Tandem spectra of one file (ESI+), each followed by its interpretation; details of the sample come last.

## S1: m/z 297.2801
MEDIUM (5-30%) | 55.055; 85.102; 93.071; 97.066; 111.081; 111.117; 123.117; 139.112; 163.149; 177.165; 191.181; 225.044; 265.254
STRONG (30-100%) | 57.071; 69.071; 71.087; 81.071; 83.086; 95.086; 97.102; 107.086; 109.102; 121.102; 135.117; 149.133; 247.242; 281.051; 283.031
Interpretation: The ion is C19H37O2+. Estimated probability 1.00. Retention 447 s.
Peak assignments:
55.055 = C4H7+
57.071 = C4H9+
69.071 = C5H9+
71.087 = C5H11+
81.071 = C6H9+
83.086 = C6H11+
85.102 = C6H13+
93.071 = C7H9+
95.086 = C7H11+
97.066 = C6H9O+
97.102 = C7H13+
107.086 = C8H11+
109.102 = C8H13+
111.081 = C7H11O+
111.117 = C8H15+
121.102 = C9H13+
123.117 = C9H15+
135.117 = C10H15+
139.112 = C9H15O+
149.133 = C11H17+
163.149 = C12H19+
265.254 = C18H33O+ (CH4O lost)

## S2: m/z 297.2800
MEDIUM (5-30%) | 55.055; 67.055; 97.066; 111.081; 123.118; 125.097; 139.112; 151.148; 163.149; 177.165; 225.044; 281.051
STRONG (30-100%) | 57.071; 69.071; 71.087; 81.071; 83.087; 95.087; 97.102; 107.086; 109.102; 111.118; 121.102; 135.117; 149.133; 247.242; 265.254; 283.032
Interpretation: The ion is C19H37O2+. Class: Fatty Acyls. Estimated probability 1.00. Retention 426 s.
Peak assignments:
55.055 = C4H7+
57.071 = C4H9+
67.055 = C5H7+
69.071 = C5H9+
71.087 = C5H11+
81.071 = C6H9+
83.087 = C6H11+
95.087 = C7H11+
97.066 = C6H9O+
97.102 = C7H13+
107.086 = C8H11+
109.102 = C8H13+
111.081 = C7H11O+
111.118 = C8H15+
121.102 = C9H13+
123.118 = C9H15+
125.097 = C8H13O+
135.117 = C10H15+
139.112 = C9H15O+
149.133 = C11H17+
151.148 = C11H19+
163.149 = C12H19+
265.254 = C18H33O+ (CH4O lost)

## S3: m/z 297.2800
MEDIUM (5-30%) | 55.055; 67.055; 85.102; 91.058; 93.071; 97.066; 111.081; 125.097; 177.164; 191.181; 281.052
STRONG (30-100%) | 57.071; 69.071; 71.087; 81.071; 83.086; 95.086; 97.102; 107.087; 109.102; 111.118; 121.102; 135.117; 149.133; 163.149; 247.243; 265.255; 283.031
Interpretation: The ion is C19H37O2+. Class: Fatty Acyls. Estimated probability 1.00. Retention 435 s.
Peak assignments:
55.055 = C4H7+
57.071 = C4H9+
67.055 = C5H7+
69.071 = C5H9+
71.087 = C5H11+
81.071 = C6H9+
83.086 = C6H11+
85.102 = C6H13+
93.071 = C7H9+
95.086 = C7H11+
97.066 = C6H9O+
97.102 = C7H13+
107.087 = C8H11+
109.102 = C8H13+
111.081 = C7H11O+
111.118 = C8H15+
121.102 = C9H13+
125.097 = C8H13O+
135.117 = C10H15+
149.133 = C11H17+
163.149 = C12H19+
247.243 = C18H31+ (CH6O2 lost)
265.255 = C18H33O+ (CH4O lost)

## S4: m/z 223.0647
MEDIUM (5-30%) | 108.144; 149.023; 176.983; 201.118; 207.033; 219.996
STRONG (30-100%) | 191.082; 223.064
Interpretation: No confident match or formula. Retention 432 s.

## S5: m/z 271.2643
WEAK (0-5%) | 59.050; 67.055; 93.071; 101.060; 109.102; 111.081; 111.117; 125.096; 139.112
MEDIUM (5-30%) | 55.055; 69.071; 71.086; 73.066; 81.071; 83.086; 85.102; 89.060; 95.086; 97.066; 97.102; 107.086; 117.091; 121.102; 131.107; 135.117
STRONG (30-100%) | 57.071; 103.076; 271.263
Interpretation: C17H35O2+; most likely C17H34O2 as [M+H]+. No structure assigned. Class: Fatty Acyls. Estimated probability 0.99. Retention 436 s.
Peak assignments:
55.055 = C4H7+
57.071 = C4H9+
59.050 = C3H7O+
67.055 = C5H7+
69.071 = C5H9+
71.086 = C5H11+
73.066 = C4H9O+
81.071 = C6H9+
83.086 = C6H11+
85.102 = C6H13+
95.086 = C7H11+
97.066 = C6H9O+
97.102 = C7H13+
103.076 = C5H11O2+
107.086 = C8H11+
109.102 = C8H13+
111.081 = C7H11O+
111.117 = C8H15+
117.091 = C6H13O2+
121.102 = C9H13+
125.096 = C8H13O+
131.107 = C7H15O2+
135.117 = C10H15+
139.112 = C9H15O+
271.263 = precursor
Candidates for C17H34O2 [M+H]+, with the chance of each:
Methyl hexadecanoate, CCCCCCCCCCCCCCCC(=O)OC, p=0.38
none of these, p=0.62

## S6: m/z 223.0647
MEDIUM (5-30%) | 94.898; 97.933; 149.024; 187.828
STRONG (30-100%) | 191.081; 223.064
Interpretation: Unassigned. Retention 442 s.

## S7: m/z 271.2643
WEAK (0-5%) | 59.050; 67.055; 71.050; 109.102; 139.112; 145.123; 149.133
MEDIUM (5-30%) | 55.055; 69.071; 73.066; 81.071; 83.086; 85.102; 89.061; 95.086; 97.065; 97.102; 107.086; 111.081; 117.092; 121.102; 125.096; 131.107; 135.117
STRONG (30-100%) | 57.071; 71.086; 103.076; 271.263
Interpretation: C17H35O2+; most likely C17H34O2 as [M+H]+. No structure assigned. Class: Fatty Acyls. Estimated probability 0.99. Retention 439 s.
Peak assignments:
55.055 = C4H7+
57.071 = C4H9+
59.050 = C3H7O+
67.055 = C5H7+
69.071 = C5H9+
71.050 = C4H7O+
71.086 = C5H11+
73.066 = C4H9O+
81.071 = C6H9+
83.086 = C6H11+
85.102 = C6H13+
95.086 = C7H11+
97.065 = C6H9O+
97.102 = C7H13+
103.076 = C5H11O2+
107.086 = C8H11+
109.102 = C8H13+
111.081 = C7H11O+
117.092 = C6H13O2+
121.102 = C9H13+
125.096 = C8H13O+
131.107 = C7H15O2+
135.117 = C10H15+
139.112 = C9H15O+
145.123 = C8H17O2+
149.133 = C11H17+
271.263 = precursor
Candidates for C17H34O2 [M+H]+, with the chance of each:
Methyl hexadecanoate, CCCCCCCCCCCCCCCC(=O)OC, p=0.38
none of these, p=0.62

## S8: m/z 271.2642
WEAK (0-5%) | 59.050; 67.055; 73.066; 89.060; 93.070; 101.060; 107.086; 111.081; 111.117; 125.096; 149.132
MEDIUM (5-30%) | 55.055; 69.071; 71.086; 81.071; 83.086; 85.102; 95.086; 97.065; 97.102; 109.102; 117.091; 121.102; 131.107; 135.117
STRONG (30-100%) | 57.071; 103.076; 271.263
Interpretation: C17H35O2+; most likely C17H34O2 as [M+H]+. No structure assigned. Class: Fatty Acyls. Estimated probability 0.99. Retention 430 s.
Peak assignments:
55.055 = C4H7+
57.071 = C4H9+
59.050 = C3H7O+
67.055 = C5H7+
69.071 = C5H9+
71.086 = C5H11+
73.066 = C4H9O+
81.071 = C6H9+
83.086 = C6H11+
85.102 = C6H13+
95.086 = C7H11+
97.065 = C6H9O+
97.102 = C7H13+
101.060 = C5H9O2+
103.076 = C5H11O2+
107.086 = C8H11+
109.102 = C8H13+
111.081 = C7H11O+
111.117 = C8H15+
117.091 = C6H13O2+
121.102 = C9H13+
125.096 = C8H13O+
131.107 = C7H15O2+
135.117 = C10H15+
149.132 = C11H17+
271.263 = precursor
Candidates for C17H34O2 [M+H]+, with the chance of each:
Methyl hexadecanoate, CCCCCCCCCCCCCCCC(=O)OC, p=0.38
none of these, p=0.62

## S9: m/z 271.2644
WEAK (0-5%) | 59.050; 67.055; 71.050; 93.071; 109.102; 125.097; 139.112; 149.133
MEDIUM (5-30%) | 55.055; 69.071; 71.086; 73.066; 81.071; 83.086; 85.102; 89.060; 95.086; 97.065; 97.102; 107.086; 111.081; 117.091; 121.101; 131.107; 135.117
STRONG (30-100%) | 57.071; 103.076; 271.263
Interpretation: C17H35O2+; most likely C17H34O2 as [M+H]+. No structure assigned. Class: Fatty Acyls. Estimated probability 0.99. Retention 444 s.
Peak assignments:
55.055 = C4H7+
57.071 = C4H9+
59.050 = C3H7O+
67.055 = C5H7+
69.071 = C5H9+
71.050 = C4H7O+
71.086 = C5H11+
73.066 = C4H9O+
81.071 = C6H9+
83.086 = C6H11+
85.102 = C6H13+
93.071 = C7H9+
95.086 = C7H11+
97.065 = C6H9O+
97.102 = C7H13+
103.076 = C5H11O2+
107.086 = C8H11+
109.102 = C8H13+
111.081 = C7H11O+
117.091 = C6H13O2+
121.101 = C9H13+
125.097 = C8H13O+
131.107 = C7H15O2+
135.117 = C10H15+
139.112 = C9H15O+
149.133 = C11H17+
271.263 = precursor
Candidates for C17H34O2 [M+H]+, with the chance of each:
Methyl hexadecanoate, CCCCCCCCCCCCCCCC(=O)OC, p=0.38
none of these, p=0.62

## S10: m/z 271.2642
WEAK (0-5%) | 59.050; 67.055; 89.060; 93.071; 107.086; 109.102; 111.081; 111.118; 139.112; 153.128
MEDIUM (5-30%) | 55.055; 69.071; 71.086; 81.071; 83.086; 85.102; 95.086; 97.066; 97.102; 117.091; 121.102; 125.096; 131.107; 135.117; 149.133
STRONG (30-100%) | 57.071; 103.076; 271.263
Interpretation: C17H35O2+; most likely C17H34O2 as [M+H]+. No structure assigned. Class: Fatty Acyls. Estimated probability 0.99. Retention 431 s.
Peak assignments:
55.055 = C4H7+
57.071 = C4H9+
59.050 = C3H7O+
67.055 = C5H7+
69.071 = C5H9+
71.086 = C5H11+
81.071 = C6H9+
83.086 = C6H11+
85.102 = C6H13+
93.071 = C7H9+
95.086 = C7H11+
97.066 = C6H9O+
97.102 = C7H13+
103.076 = C5H11O2+
107.086 = C8H11+
109.102 = C8H13+
111.081 = C7H11O+
111.118 = C8H15+
117.091 = C6H13O2+
121.102 = C9H13+
125.096 = C8H13O+
131.107 = C7H15O2+
135.117 = C10H15+
139.112 = C9H15O+
149.133 = C11H17+
271.263 = precursor
Candidates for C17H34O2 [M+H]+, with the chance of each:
Methyl hexadecanoate, CCCCCCCCCCCCCCCC(=O)OC, p=0.38
none of these, p=0.62

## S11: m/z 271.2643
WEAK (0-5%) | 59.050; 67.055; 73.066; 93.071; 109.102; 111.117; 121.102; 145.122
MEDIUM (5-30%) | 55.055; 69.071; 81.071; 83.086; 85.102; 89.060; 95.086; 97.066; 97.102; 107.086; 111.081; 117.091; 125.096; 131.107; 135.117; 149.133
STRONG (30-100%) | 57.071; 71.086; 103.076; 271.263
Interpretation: C17H35O2+; most likely C17H34O2 as [M+H]+. No structure assigned. Estimated probability 0.99. Retention 441 s.
Peak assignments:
55.055 = C4H7+
57.071 = C4H9+
59.050 = C3H7O+
67.055 = C5H7+
69.071 = C5H9+
71.086 = C5H11+
73.066 = C4H9O+
81.071 = C6H9+
83.086 = C6H11+
85.102 = C6H13+
93.071 = C7H9+
95.086 = C7H11+
97.066 = C6H9O+
97.102 = C7H13+
103.076 = C5H11O2+
107.086 = C8H11+
109.102 = C8H13+
111.081 = C7H11O+
111.117 = C8H15+
117.091 = C6H13O2+
121.102 = C9H13+
125.096 = C8H13O+
131.107 = C7H15O2+
135.117 = C10H15+
145.122 = C8H17O2+
149.133 = C11H17+
271.263 = precursor
Candidates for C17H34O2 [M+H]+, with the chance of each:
Methyl hexadecanoate, CCCCCCCCCCCCCCCC(=O)OC, p=0.38
none of these, p=0.62

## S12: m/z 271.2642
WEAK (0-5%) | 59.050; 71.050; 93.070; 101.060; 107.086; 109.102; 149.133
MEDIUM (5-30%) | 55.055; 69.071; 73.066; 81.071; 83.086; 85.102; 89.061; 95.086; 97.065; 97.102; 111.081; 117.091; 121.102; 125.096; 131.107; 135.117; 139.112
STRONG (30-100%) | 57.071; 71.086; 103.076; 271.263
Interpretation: C17H35O2+; most likely C17H34O2 as [M+H]+. No structure assigned. Class: Fatty Acyls. Estimated probability 0.99. Retention 438 s.
Peak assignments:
55.055 = C4H7+
57.071 = C4H9+
59.050 = C3H7O+
69.071 = C5H9+
71.050 = C4H7O+
71.086 = C5H11+
73.066 = C4H9O+
81.071 = C6H9+
83.086 = C6H11+
85.102 = C6H13+
93.070 = C7H9+
95.086 = C7H11+
97.065 = C6H9O+
97.102 = C7H13+
101.060 = C5H9O2+
103.076 = C5H11O2+
107.086 = C8H11+
109.102 = C8H13+
111.081 = C7H11O+
117.091 = C6H13O2+
121.102 = C9H13+
125.096 = C8H13O+
131.107 = C7H15O2+
135.117 = C10H15+
149.133 = C11H17+
271.263 = precursor
Candidates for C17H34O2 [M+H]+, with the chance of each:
Methyl hexadecanoate, CCCCCCCCCCCCCCCC(=O)OC, p=0.38
none of these, p=0.62

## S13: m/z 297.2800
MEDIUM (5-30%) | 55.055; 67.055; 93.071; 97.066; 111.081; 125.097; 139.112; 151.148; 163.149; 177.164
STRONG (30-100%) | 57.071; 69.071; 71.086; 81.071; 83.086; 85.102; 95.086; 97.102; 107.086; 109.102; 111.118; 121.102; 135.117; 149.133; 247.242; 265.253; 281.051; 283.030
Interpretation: The ion is C19H37O2+. Class: Fatty Acyls. Estimated probability 1.00. Retention 429 s.
Peak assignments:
55.055 = C4H7+
57.071 = C4H9+
67.055 = C5H7+
69.071 = C5H9+
71.086 = C5H11+
81.071 = C6H9+
83.086 = C6H11+
85.102 = C6H13+
93.071 = C7H9+
95.086 = C7H11+
97.066 = C6H9O+
97.102 = C7H13+
107.086 = C8H11+
109.102 = C8H13+
111.081 = C7H11O+
111.118 = C8H15+
121.102 = C9H13+
125.097 = C8H13O+
139.112 = C9H15O+
149.133 = C11H17+
151.148 = C11H19+
163.149 = C12H19+

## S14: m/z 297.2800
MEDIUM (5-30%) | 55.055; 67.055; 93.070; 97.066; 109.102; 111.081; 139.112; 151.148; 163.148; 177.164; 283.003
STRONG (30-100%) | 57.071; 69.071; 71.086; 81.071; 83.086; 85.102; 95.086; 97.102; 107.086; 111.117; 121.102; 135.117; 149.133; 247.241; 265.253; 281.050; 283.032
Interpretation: The ion is C19H37O2+. Class: Fatty Acyls. Estimated probability 1.00. Retention 427 s.
Peak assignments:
55.055 = C4H7+
57.071 = C4H9+
67.055 = C5H7+
69.071 = C5H9+
71.086 = C5H11+
81.071 = C6H9+
83.086 = C6H11+
85.102 = C6H13+
93.070 = C7H9+
95.086 = C7H11+
97.066 = C6H9O+
97.102 = C7H13+
107.086 = C8H11+
109.102 = C8H13+
111.081 = C7H11O+
111.117 = C8H15+
121.102 = C9H13+
135.117 = C10H15+
139.112 = C9H15O+
149.133 = C11H17+
151.148 = C11H19+
163.148 = C12H19+

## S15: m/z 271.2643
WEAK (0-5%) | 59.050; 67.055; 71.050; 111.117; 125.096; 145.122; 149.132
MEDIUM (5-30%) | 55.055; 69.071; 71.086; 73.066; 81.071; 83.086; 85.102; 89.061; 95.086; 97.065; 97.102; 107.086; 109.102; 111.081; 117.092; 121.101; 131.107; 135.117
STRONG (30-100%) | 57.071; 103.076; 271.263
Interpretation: C17H35O2+; most likely C17H34O2 as [M+H]+. No structure assigned. Class: Fatty Acyls. Estimated probability 0.99. Retention 445 s.
Peak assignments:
55.055 = C4H7+
57.071 = C4H9+
59.050 = C3H7O+
67.055 = C5H7+
69.071 = C5H9+
71.050 = C4H7O+
71.086 = C5H11+
73.066 = C4H9O+
81.071 = C6H9+
83.086 = C6H11+
85.102 = C6H13+
95.086 = C7H11+
97.065 = C6H9O+
97.102 = C7H13+
103.076 = C5H11O2+
107.086 = C8H11+
109.102 = C8H13+
111.081 = C7H11O+
111.117 = C8H15+
117.092 = C6H13O2+
121.101 = C9H13+
125.096 = C8H13O+
131.107 = C7H15O2+
135.117 = C10H15+
145.122 = C8H17O2+
149.132 = C11H17+
271.263 = precursor
Candidates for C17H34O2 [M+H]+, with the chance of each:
Methyl hexadecanoate, CCCCCCCCCCCCCCCC(=O)OC, p=0.38
none of these, p=0.62

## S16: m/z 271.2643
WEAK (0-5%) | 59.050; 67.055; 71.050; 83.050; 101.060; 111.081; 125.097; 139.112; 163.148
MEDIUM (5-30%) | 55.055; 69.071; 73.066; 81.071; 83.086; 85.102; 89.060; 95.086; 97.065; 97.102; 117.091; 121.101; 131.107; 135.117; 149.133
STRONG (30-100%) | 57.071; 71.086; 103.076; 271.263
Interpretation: C17H35O2+; most likely C17H34O2 as [M+H]+. No structure assigned. Class: Fatty Acyls. Estimated probability 0.99. Retention 442 s.
Peak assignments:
55.055 = C4H7+
57.071 = C4H9+
59.050 = C3H7O+
67.055 = C5H7+
69.071 = C5H9+
71.050 = C4H7O+
71.086 = C5H11+
73.066 = C4H9O+
81.071 = C6H9+
83.050 = C5H7O+
83.086 = C6H11+
85.102 = C6H13+
95.086 = C7H11+
97.065 = C6H9O+
97.102 = C7H13+
101.060 = C5H9O2+
103.076 = C5H11O2+
111.081 = C7H11O+
117.091 = C6H13O2+
121.101 = C9H13+
125.097 = C8H13O+
131.107 = C7H15O2+
135.117 = C10H15+
139.112 = C9H15O+
149.133 = C11H17+
271.263 = precursor
Candidates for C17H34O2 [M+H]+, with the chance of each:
Methyl hexadecanoate, CCCCCCCCCCCCCCCC(=O)OC, p=0.38
none of these, p=0.62

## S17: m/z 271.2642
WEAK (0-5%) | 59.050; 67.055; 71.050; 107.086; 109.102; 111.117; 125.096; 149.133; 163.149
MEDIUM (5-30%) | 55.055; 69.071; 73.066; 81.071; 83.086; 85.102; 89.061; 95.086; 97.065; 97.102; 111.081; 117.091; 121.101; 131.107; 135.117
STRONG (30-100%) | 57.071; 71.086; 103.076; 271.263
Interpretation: C17H35O2+; most likely C17H34O2 as [M+H]+. No structure assigned. Class: Fatty Acyls. Estimated probability 0.99. Retention 427 s.
Peak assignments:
55.055 = C4H7+
57.071 = C4H9+
59.050 = C3H7O+
67.055 = C5H7+
69.071 = C5H9+
71.050 = C4H7O+
71.086 = C5H11+
73.066 = C4H9O+
81.071 = C6H9+
83.086 = C6H11+
85.102 = C6H13+
95.086 = C7H11+
97.065 = C6H9O+
97.102 = C7H13+
103.076 = C5H11O2+
107.086 = C8H11+
109.102 = C8H13+
111.081 = C7H11O+
111.117 = C8H15+
117.091 = C6H13O2+
121.101 = C9H13+
125.096 = C8H13O+
131.107 = C7H15O2+
135.117 = C10H15+
149.133 = C11H17+
271.263 = precursor
Candidates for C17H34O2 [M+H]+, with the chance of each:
Methyl hexadecanoate, CCCCCCCCCCCCCCCC(=O)OC, p=0.38
none of these, p=0.62

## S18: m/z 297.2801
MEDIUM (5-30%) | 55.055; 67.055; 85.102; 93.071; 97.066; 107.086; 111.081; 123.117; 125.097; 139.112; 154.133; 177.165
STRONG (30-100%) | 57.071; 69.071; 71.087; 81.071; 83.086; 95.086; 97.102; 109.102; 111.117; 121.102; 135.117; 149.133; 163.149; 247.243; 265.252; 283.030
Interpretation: The ion is C19H37O2+. Class: Fatty Acyls. Estimated probability 1.00. Retention 439 s.
Peak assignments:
55.055 = C4H7+
57.071 = C4H9+
67.055 = C5H7+
69.071 = C5H9+
71.087 = C5H11+
81.071 = C6H9+
83.086 = C6H11+
85.102 = C6H13+
93.071 = C7H9+
95.086 = C7H11+
97.066 = C6H9O+
97.102 = C7H13+
107.086 = C8H11+
109.102 = C8H13+
111.081 = C7H11O+
111.117 = C8H15+
121.102 = C9H13+
123.117 = C9H15+
125.097 = C8H13O+
135.117 = C10H15+
139.112 = C9H15O+
149.133 = C11H17+
163.149 = C12H19+
247.243 = C18H31+ (CH6O2 lost)

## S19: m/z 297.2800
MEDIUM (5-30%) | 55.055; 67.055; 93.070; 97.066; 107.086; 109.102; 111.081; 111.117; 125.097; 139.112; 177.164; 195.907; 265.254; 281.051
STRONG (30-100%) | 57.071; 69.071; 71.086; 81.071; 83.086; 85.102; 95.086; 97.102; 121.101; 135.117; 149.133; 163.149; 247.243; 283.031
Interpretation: The ion is C19H37O2+. Estimated probability 1.00. Retention 433 s.
Peak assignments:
55.055 = C4H7+
57.071 = C4H9+
67.055 = C5H7+
69.071 = C5H9+
71.086 = C5H11+
81.071 = C6H9+
83.086 = C6H11+
85.102 = C6H13+
93.070 = C7H9+
95.086 = C7H11+
97.066 = C6H9O+
97.102 = C7H13+
107.086 = C8H11+
109.102 = C8H13+
111.081 = C7H11O+
111.117 = C8H15+
121.101 = C9H13+
125.097 = C8H13O+
135.117 = C10H15+
139.112 = C9H15O+
149.133 = C11H17+
163.149 = C12H19+
247.243 = C18H31+ (CH6O2 lost)
265.254 = C18H33O+ (CH4O lost)

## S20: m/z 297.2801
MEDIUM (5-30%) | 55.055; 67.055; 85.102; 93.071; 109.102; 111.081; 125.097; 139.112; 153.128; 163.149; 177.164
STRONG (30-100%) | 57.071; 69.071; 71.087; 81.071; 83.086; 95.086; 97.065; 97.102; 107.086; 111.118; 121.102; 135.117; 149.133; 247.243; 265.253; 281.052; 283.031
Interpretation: The ion is C19H37O2+. Class: Fatty Acyls. Estimated probability 1.00. Retention 442 s.
Peak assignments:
55.055 = C4H7+
57.071 = C4H9+
67.055 = C5H7+
69.071 = C5H9+
71.087 = C5H11+
81.071 = C6H9+
83.086 = C6H11+
85.102 = C6H13+
93.071 = C7H9+
95.086 = C7H11+
97.065 = C6H9O+
97.102 = C7H13+
107.086 = C8H11+
109.102 = C8H13+
111.081 = C7H11O+
111.118 = C8H15+
121.102 = C9H13+
125.097 = C8H13O+
135.117 = C10H15+
139.112 = C9H15O+
149.133 = C11H17+
153.128 = C10H17O+
163.149 = C12H19+
247.243 = C18H31+ (CH6O2 lost)

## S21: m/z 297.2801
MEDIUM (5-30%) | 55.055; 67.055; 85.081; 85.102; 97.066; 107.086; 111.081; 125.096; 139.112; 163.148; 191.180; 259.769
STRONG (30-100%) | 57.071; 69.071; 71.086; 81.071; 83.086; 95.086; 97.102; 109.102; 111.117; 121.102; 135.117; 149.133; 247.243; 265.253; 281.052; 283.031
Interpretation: The ion is C19H37O2+. Estimated probability 1.00. Retention 445 s.
Peak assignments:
55.055 = C4H7+
57.071 = C4H9+
67.055 = C5H7+
69.071 = C5H9+
71.086 = C5H11+
81.071 = C6H9+
83.086 = C6H11+
85.102 = C6H13+
95.086 = C7H11+
97.066 = C6H9O+
97.102 = C7H13+
107.086 = C8H11+
109.102 = C8H13+
111.081 = C7H11O+
111.117 = C8H15+
121.102 = C9H13+
125.096 = C8H13O+
135.117 = C10H15+
149.133 = C11H17+
163.148 = C12H19+
247.243 = C18H31+ (CH6O2 lost)

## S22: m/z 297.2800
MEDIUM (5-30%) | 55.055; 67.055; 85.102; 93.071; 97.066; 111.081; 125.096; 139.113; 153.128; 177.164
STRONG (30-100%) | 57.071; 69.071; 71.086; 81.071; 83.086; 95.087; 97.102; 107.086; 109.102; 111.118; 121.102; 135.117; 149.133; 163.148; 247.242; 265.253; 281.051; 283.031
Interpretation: The ion is C19H37O2+. Class: Fatty Acyls. Estimated probability 1.00. Retention 448 s.
Peak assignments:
55.055 = C4H7+
57.071 = C4H9+
67.055 = C5H7+
69.071 = C5H9+
71.086 = C5H11+
81.071 = C6H9+
83.086 = C6H11+
85.102 = C6H13+
93.071 = C7H9+
95.087 = C7H11+
97.066 = C6H9O+
97.102 = C7H13+
107.086 = C8H11+
109.102 = C8H13+
111.081 = C7H11O+
111.118 = C8H15+
121.102 = C9H13+
125.096 = C8H13O+
135.117 = C10H15+
139.113 = C9H15O+
149.133 = C11H17+
153.128 = C10H17O+
163.148 = C12H19+
265.253 = C18H33O+ (CH4O lost)

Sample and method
Source: Streptomyces coelicolor
Acquired on: Diones UltiMate 3000
Preparation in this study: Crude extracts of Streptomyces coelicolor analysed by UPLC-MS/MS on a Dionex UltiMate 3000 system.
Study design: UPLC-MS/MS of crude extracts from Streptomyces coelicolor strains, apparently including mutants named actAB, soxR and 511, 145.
Study: Streptomyces data August 2019
MassIVE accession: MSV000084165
